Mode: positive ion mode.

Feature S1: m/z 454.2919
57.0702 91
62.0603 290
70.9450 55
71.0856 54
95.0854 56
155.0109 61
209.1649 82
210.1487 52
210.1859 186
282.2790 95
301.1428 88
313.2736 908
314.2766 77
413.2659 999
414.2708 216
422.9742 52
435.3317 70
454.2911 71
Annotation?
The ion is C21H45NO7P+. Class: Glycerophospholipids. It comes off at 6.4 min.
Assigned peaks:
57.0702 = C4H9+
62.0603 = C2H8NO+
71.0856 = C5H11+
95.0854 = C7H11+
155.0109 = C3H8O5P+
210.1487 = C12H20NO2+
210.1859 = C13H24NO+
282.2790 = C18H36NO+ loss of C3H9O6P
313.2736 = C19H37O3+ loss of C2H8NO4P
413.2659 = C19H42O7P+ loss of C2H3N
454.2911 = C21H45NO7P+ precursor

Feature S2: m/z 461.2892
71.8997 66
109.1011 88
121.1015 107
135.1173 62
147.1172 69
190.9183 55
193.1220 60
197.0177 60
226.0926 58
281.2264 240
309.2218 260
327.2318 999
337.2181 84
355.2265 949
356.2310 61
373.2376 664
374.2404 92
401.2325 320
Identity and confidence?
The ion is C27H41O6+. Class: Prenol lipids. It comes off at 6.5 min.
Assigned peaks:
109.1011 = C8H13+
121.1015 = C9H13+
135.1173 = C10H15+
147.1172 = C11H15+
193.1220 = C12H17O2+
281.2264 = C21H29+ loss of C6H12O6
309.2218 = C22H29O+ loss of C5H12O5
327.2318 = C22H31O2+ loss of C5H10O4
355.2265 = C23H31O3+ loss of C4H10O3
373.2376 = C23H33O4+ loss of C4H8O2
401.2325 = C24H33O5+ loss of C3H8O

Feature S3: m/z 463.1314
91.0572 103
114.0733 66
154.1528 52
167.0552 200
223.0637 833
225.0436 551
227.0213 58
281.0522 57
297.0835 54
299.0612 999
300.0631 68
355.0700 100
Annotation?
The ion is C23H22F3N2O3S+. It comes off at 7.8 min.
Assigned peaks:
91.0572 = C4H11S+
299.0612 = C16H13NO3S+•

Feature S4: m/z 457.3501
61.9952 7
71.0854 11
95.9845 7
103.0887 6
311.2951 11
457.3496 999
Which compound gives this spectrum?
C24H50NaO6+; most likely C24H50O6 as [M+Na]+. No structure assigned. Class: Organooxygen compounds. This ion alone may not settle the call. It comes off at 8.0 min.
Assigned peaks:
71.0854 = C5H11+
311.2951 = C20H39O2+ loss of C4H11NaO4
457.3496 = C24H50NaO6+ precursor

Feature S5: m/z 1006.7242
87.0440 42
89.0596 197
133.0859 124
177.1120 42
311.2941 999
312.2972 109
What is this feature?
C50H104NO18+; most likely C50H100O18 as [M+NH4]+. No structure assigned. It comes off at 8.8 min.
Assigned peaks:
87.0440 = C4H7O2+
89.0596 = C4H9O2+
133.0859 = C6H13O3+
177.1120 = C8H17O4+
311.2941 = C20H39O2+
Ranked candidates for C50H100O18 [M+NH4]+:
CCCCCCCCCCCCCCCCCC(=O)OCCOCCOCCOCCOCCOCCOCCOCCOCCOCCOCCOCCOCCOCCOCCOCCO (in silico), p=0.21
not listed, p=0.79

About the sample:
MS platform: Q Exactive
Method: C18 positive ESI Q Exactive Plus
Run type: blank
Project: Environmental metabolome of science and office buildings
